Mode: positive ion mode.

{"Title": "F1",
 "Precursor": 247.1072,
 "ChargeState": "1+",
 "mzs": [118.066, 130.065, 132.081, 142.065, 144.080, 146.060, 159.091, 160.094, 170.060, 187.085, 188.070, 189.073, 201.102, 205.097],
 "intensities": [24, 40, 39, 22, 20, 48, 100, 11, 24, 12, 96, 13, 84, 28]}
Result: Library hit: N-Acetyltryptophan; C13H14N2O3; [M+H]+; CC(=O)NC(Cc1c[nH]c2ccccc12)C(=O)O. Observed at 3.9 min.
Peak assignments: 205.097 = C11H13N2O2+; 201.102 = C12H13N2O+; 188.070 = C11H10NO2+ (*C(Cc1c[nH]c2ccccc12)C(=O)O); 187.085 = C11H11N2O+; 170.060 = C11H8NO+; 159.091 = C10H11N2+ tryptophan immonium; 146.060 = C9H8NO+; 144.080 = C10H10N+; 142.065 = C10H8N+; 132.081 = C9H10N+ (*Cc1c[nH]c2ccccc12); 130.065 = C9H8N+ indolylmethyl (quinolinium); 118.066 = C8H8N+ (*c1c[nH]c2ccccc12)

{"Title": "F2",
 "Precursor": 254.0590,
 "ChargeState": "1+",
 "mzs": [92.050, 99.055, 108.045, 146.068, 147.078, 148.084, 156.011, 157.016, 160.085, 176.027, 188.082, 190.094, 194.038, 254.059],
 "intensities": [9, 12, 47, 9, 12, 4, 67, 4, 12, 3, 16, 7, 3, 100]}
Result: C10H12N3O3S+; most likely C10H11N3O3S as [M+H]+. No structure assigned. Likely class: Benzene and substituted derivatives. Observed at 3.9 min.
Peak assignments: 254.059 = C10H12N3O3S+ (precursor); 194.038 = C8H8N3OS+; 188.082 = C10H10N3O+; 176.027 = C8H6N3S+; 156.011 = C6H6NO2S+; 108.045 = C6H6NO+; 99.055 = C4H7N2O+; 92.050 = C6H6N+

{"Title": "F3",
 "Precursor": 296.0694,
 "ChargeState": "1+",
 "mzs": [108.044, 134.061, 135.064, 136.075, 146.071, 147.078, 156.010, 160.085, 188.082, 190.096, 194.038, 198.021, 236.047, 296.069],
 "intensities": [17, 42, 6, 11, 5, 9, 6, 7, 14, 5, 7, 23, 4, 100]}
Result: Neutral formula C12H13N3O4S ([M+H]+); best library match Acetyl-sulfamethoxazole, SMILES CC(=O)Nc1ccc(S(=O)(=O)Nc2cc(C)on2)cc1. Observed at 4.3 min.
Peak assignments: 296.069 = C12H14N3O4S+ (precursor); 236.047 = C10H10N3O2S+; 198.021 = C8H8NO3S+ (*S(=O)(=O)c1ccc(NC(C)=O)cc1); 194.038 = C8H8N3OS+; 188.082 = C10H10N3O+; 160.085 = C9H10N3+; 156.010 = C6H6NO2S+; 146.071 = C8H8N3+; 136.075 = C8H10NO+ (*c1ccc(NC(C)=O)cc1); 134.061 = C8H8NO+ (*c1ccc(NC(C)=O)cc1); 108.044 = C6H6NO+

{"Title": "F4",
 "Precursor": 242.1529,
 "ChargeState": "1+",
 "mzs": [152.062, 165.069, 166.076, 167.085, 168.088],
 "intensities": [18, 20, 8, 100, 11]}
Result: Ion formula C16H20NO+; adduct and structure open. Observed at 4.7 min.
Peak assignments: 167.085 = C13H11+; 165.069 = C13H9+

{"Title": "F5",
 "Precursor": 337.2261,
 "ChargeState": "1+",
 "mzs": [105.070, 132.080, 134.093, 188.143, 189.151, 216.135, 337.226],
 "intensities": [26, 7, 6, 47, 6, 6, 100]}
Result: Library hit: CCC(=O)N(c1ccccc1)C1CCN(CCc2ccccc2)CC1; C22H28N2O; [M+H]+. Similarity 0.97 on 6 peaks. Observed at 4.7 min.
Peak assignments: 337.226 = C22H29N2O+ (precursor); 188.143 = C13H18N+ (*C1CCN(CCc2ccccc2)CC1); 132.080 = C9H10N+; 105.070 = C8H9+ (*CCc1ccccc1)

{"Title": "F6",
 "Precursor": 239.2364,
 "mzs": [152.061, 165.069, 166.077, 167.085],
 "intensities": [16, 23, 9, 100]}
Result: Not annotated. Observed at 4.7 min.

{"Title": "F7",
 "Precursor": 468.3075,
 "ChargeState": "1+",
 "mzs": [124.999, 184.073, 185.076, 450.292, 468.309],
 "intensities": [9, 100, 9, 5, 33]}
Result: Ion formula C22H47NO7P+; adduct and structure open. Likely class: Glycerophospholipids. Observed at 6.9 min.

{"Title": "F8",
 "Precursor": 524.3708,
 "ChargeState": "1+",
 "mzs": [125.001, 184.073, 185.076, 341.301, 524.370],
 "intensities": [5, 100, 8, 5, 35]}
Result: Ion formula C26H55NO7P+; adduct and structure open. Observed at 8.3 min.

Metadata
Organism or sample type: Homo sapiens
MS platform: maXis
Extract: ethyl acetate:methanol:water 2:2:1
Material: lung tissue
Clinical group: cystic fibrosis
Data set: Cystic Fibrosis Human lung tissue
MassIVE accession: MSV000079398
